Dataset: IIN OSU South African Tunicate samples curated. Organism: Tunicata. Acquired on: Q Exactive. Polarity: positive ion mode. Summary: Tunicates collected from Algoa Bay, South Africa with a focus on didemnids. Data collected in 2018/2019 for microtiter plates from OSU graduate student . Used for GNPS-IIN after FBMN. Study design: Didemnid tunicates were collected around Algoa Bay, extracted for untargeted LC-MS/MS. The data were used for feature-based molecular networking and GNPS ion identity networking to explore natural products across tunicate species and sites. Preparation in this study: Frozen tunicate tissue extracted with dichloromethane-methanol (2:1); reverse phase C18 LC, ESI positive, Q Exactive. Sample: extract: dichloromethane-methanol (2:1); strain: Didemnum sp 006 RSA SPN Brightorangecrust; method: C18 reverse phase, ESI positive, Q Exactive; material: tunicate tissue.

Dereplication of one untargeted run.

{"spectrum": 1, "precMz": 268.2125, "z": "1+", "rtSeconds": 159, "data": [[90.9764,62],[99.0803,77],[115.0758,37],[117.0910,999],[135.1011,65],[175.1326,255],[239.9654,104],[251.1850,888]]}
Ion C12H30NO5+, likely [M+NH4]+ of C12H26O5; structure open.
Ranked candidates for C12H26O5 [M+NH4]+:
3-[3-[3-(3-hydroxypropoxy)propoxy]propoxy]propan-1-ol, OCCCOCCCOCCCOCCCO 22%
CC(O)COCC(C)OC(C)COCC(C)O 10%
CC(O)COC(C)COCC(C)OCC(C)O 3%
something else 65%
Peaks:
99.0803 = C6H11O+
117.0910 = C6H13O2+
135.1011 = C6H15O3+
175.1326 = C9H19O3+ (C3H11NO2 lost)
251.1850 = C12H27O5+ (NH3 lost)

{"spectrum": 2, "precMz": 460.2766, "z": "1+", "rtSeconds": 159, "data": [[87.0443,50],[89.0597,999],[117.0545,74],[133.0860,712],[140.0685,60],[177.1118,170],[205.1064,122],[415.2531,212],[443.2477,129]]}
Ion C19H42NO11+, likely [M+NH4]+ of C19H38O11; structure open.
Ranked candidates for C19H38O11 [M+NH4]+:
O=COCCOCCOCCOCCOCCOCCOCCOCCOCCO (in silico) 18%
O=C(O)CCOCCOCCOCCOCCOCCOCCOCCOCCO 12%
something else 70%
Peaks:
87.0443 = C4H7O2+
89.0597 = C4H9O2+
117.0545 = C5H9O3+
133.0860 = C6H13O3+
177.1118 = C8H17O4+
205.1064 = C9H17O5+
415.2531 = C18H39O10+ (CH3NO lost)
443.2477 = C19H39O11+ (NH3 lost)

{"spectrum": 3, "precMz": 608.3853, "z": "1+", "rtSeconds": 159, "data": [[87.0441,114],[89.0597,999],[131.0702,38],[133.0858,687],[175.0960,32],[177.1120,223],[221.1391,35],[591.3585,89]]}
Formula C26H54O14, ion [M+NH4]+. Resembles HO-PEG13-OH (OCCOCCOCCOCCOCCOCCOCCOCCOCCOCCOCCOCCOCCO) but not peak for peak; possibly an isomer.
Peaks:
87.0441 = C4H7O2+
89.0597 = C4H9O2+
133.0858 = C6H13O3+
177.1120 = C8H17O4+
221.1391 = C10H21O5+

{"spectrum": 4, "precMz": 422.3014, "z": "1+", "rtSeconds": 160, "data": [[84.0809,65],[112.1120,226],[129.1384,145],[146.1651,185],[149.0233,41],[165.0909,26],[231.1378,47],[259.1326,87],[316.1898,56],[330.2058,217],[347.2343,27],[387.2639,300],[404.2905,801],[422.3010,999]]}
Ion formula probably C23H40N3O4+.
Peaks:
84.0809 = C5H10N+
112.1120 = C7H14N+
129.1384 = C7H17N2+
146.1651 = C7H20N3+
149.0233 = C8H5O3+
231.1378 = C15H19O2+
330.2058 = C20H28NO3+ (C3H12N2O lost)
387.2639 = C23H35N2O3+ (H2O + NH3 lost)
404.2905 = C23H38N3O3+ (H2O lost)
422.3010 = precursor

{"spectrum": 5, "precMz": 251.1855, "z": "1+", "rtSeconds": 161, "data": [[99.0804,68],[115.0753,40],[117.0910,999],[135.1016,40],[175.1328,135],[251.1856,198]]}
The ion is C12H27O5+. Likely class: Organooxygen compounds.
Peaks:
99.0804 = C6H11O+
115.0753 = C6H11O2+
117.0910 = C6H13O2+
175.1328 = C9H19O3+ (C3H8O2 lost)
251.1856 = precursor

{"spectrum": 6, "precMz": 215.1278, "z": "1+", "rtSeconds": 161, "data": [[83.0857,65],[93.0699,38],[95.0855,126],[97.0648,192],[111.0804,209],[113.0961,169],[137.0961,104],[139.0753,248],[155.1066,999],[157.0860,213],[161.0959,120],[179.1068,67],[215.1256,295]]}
The ion is C11H19O4+.
Peaks:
83.0857 = C6H11+
95.0855 = C7H11+
97.0648 = C6H9O+
111.0804 = C7H11O+
113.0961 = C7H13O+
137.0961 = C9H13O+ (C2H6O3 lost)
139.0753 = C8H11O2+ (C3H8O2 lost)
155.1066 = C9H15O2+ (C2H4O2 lost)
157.0860 = C8H13O3+ (C3H6O lost)
161.0959 = C11H13O+ (3 H2O lost)
179.1068 = C11H15O2+ (2 H2O lost)
215.1256 = precursor

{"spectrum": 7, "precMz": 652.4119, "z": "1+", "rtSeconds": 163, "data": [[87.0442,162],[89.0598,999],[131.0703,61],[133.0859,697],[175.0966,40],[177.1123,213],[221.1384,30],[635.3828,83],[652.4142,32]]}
Tentative: HO-PEG14-OH (C28H58O15, [M+NH4]+), OCCOCCOCCOCCOCCOCCOCCOCCOCCOCCOCCOCCOCCOCCO, or a close isomer.
Peaks:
87.0442 = C4H7O2+
89.0598 = C4H9O2+
131.0703 = C6H11O3+
133.0859 = C6H13O3+
175.0966 = C8H15O4+
177.1123 = C8H17O4+
221.1384 = C10H21O5+
652.4142 = precursor

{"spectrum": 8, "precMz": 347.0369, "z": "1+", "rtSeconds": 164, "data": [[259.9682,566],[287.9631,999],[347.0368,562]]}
The ion is C14H17BrN2NaO2+. This ion alone may not settle the call.
Peaks:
259.9682 = C10H8BrNNaO+ (C4H9NO lost)
287.9631 = C11H8BrNNaO2+ (C3H9N lost)
347.0368 = precursor

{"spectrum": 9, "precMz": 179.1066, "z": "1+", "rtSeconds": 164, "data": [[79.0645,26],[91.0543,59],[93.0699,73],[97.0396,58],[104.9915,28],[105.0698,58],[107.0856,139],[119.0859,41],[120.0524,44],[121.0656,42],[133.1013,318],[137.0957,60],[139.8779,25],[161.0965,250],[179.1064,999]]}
The ion is C11H15O2+.
Peaks:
91.0543 = C7H7+ (C4H8O2 lost)
93.0699 = C7H9+ (C4H6O2 lost)
105.0698 = C8H9+ (C3H6O2 lost)
107.0856 = C8H11+ (C3H4O2 lost)
119.0859 = C9H11+ (C2H4O2 lost)
121.0656 = C8H9O+ (C3H6O lost)
133.1013 = C10H13+ (CH2O2 lost)
137.0957 = C9H13O+ (C2H2O lost)
161.0965 = C11H13O+ (H2O lost)
179.1064 = precursor

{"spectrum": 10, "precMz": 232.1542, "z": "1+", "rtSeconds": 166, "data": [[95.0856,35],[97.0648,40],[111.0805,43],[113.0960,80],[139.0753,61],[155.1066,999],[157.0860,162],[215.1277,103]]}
The ion is C11H22NO4+.
Peaks:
97.0648 = C6H9O+
111.0805 = C7H11O+
113.0960 = C7H13O+
139.0753 = C8H11O2+ (C3H11NO2 lost)
155.1066 = C9H15O2+ (C2H7NO2 lost)
157.0860 = C8H13O3+ (C3H9NO lost)
215.1277 = C11H19O4+ (NH3 lost)

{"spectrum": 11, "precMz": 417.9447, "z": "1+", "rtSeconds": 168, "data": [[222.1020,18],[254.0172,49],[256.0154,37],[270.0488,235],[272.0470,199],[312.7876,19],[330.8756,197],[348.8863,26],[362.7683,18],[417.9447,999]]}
Unassigned.

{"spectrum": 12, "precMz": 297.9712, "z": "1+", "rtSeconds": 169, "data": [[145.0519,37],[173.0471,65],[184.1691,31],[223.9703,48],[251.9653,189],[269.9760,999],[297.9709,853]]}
Ion C11H9BrNO4+, likely [M+H]+ of C11H8BrNO4; structure open.
Ranked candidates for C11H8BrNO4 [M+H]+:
5-bromo-8-methoxy-4-oxo-1H-quinoline-2-carboxylic acid, COc1ccc(Br)c2c(=O)cc(C(=O)O)[nH]c12 33%
8-bromo-5-methoxy-4-oxo-1H-quinoline-2-carboxylic acid, COc1ccc(Br)c2[nH]c(C(=O)O)cc(=O)c12 13%
6-bromo-4-hydroxy-8-methoxyquinoline-2-carboxylic acid, COc1cc(Br)cc2c(=O)cc(C(=O)O)[nH]c12 9%
8-bromo-6-methoxy-4-oxo-1H-quinoline-2-carboxylic acid, COc1cc(Br)c2[nH]c(C(=O)O)cc(=O)c2c1 5%
Cc1ccc(O)c2[nH]c(C(=O)O)c(Br)c(=O)c12 4%
something else 36%
Peaks:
223.9703 = C9H7BrNO+ (C2H2O3 lost)
251.9653 = C10H7BrNO2+ (CH2O2 lost)
269.9760 = C10H9BrNO3+ (CO lost)
297.9709 = precursor

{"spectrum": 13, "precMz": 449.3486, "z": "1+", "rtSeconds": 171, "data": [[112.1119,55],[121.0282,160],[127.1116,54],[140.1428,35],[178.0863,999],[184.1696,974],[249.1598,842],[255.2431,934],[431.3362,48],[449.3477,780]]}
Ion C25H45N4O3+, likely [M+H]+ of C25H44N4O3; structure open.
Ranked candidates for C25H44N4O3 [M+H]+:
CCCCCCCC(=O)NCCCNCCCCNCCCNC(=O)c1ccc(O)cc1 (in silico) 23%
something else 77%
Peaks:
112.1119 = C7H14N+
121.0282 = C7H5O2+
127.1116 = C8H15O+
178.0863 = C10H12NO2+
184.1696 = C11H22NO+
249.1598 = C14H21N2O2+
255.2431 = C15H31N2O+
431.3362 = C25H43N4O2+ (H2O lost)
449.3477 = precursor

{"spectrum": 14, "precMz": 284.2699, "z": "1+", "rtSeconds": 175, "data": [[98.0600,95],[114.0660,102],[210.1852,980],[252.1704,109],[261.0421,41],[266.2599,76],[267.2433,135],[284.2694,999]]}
Ion C16H34N3O+, likely [M+H]+ of C16H33N3O; structure open.
Peaks:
98.0600 = C5H8NO+
114.0660 = C4H8N3O+
210.1852 = C13H24NO+ (C3H10N2 lost)
266.2599 = C16H32N3+ (H2O lost)
267.2433 = C16H31N2O+ (NH3 lost)
284.2694 = precursor

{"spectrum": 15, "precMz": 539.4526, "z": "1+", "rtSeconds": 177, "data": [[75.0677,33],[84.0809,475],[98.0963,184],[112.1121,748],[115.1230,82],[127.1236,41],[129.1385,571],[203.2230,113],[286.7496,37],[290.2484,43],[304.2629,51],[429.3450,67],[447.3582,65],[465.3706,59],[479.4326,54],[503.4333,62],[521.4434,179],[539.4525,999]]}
Ion C30H59N4O4+, likely [M+H]+ of C30H58N4O4; structure open.
Peaks:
84.0809 = C5H10N+
98.0963 = C6H12N+
112.1121 = C7H14N+
115.1230 = C6H15N2+
127.1236 = C7H15N2+
129.1385 = C7H17N2+
203.2230 = C10H27N4+
290.2484 = C19H32NO+
304.2629 = C20H34NO+
429.3450 = C22H45N4O4+
447.3582 = C27H47N2O3+ (C3H12N2O lost)
465.3706 = C27H49N2O4+ (C3H10N2 lost)
479.4326 = C28H55N4O2+ (C2H4O2 lost)
503.4333 = C30H55N4O2+ (2 H2O lost)
521.4434 = C30H57N4O3+ (H2O lost)
539.4525 = precursor

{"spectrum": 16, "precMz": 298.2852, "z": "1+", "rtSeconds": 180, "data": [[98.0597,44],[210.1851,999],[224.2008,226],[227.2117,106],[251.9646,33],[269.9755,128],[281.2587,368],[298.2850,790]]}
Ion C17H36N3O+, likely [M+H]+ of C17H35N3O; structure open.
Peaks:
98.0597 = C5H8NO+
210.1851 = C13H24NO+ (C4H12N2 lost)
224.2008 = C14H26NO+ (C3H10N2 lost)
227.2117 = C13H27N2O+ (C4H9N lost)
281.2587 = C17H33N2O+ (NH3 lost)
298.2850 = precursor

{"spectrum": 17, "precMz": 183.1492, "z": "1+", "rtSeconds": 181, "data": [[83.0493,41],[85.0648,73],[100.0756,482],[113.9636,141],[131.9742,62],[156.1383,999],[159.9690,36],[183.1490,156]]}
Ion C10H19N2O+, likely [M+H]+ of C10H18N2O; structure open.
Peaks:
83.0493 = C5H7O+
85.0648 = C5H9O+ (C5H10N2 lost)
100.0756 = C5H10NO+ (C5H9N lost)
156.1383 = C9H18NO+ (HCN lost)
183.1490 = precursor

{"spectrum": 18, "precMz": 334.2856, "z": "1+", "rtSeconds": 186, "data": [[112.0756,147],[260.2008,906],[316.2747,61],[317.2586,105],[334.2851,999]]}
The ion is C20H36N3O+.
Peaks:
112.0756 = C6H10NO+
260.2008 = C17H26NO+ (C3H10N2 lost)
316.2747 = C20H34N3+ (H2O lost)
317.2586 = C20H33N2O+ (NH3 lost)
334.2851 = precursor

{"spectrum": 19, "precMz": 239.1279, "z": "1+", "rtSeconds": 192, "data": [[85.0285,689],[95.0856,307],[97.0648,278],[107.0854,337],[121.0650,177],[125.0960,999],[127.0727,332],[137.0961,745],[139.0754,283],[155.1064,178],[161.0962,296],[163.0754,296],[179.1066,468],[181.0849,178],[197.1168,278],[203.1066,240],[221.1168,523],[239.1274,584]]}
Ion C13H19O4+, likely [M+H]+ of C13H18O4; structure open.
Peaks:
85.0285 = C4H5O2+
95.0856 = C7H11+
97.0648 = C6H9O+
107.0854 = C8H11+
121.0650 = C8H9O+
125.0960 = C8H13O+
137.0961 = C9H13O+
139.0754 = C8H11O2+
155.1064 = C9H15O2+ (C4H4O2 lost)
161.0962 = C11H13O+ (C2H6O3 lost)
163.0754 = C10H11O2+ (C3H8O2 lost)
179.1066 = C11H15O2+ (C2H4O2 lost)
181.0849 = C10H13O3+ (C3H6O lost)
197.1168 = C11H17O3+ (C2H2O lost)
203.1066 = C13H15O2+ (2 H2O lost)
221.1168 = C13H17O3+ (H2O lost)
239.1274 = precursor

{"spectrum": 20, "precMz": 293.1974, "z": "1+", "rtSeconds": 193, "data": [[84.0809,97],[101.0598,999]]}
The ion is C14H29O6+.
Peaks:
101.0598 = C5H9O2+
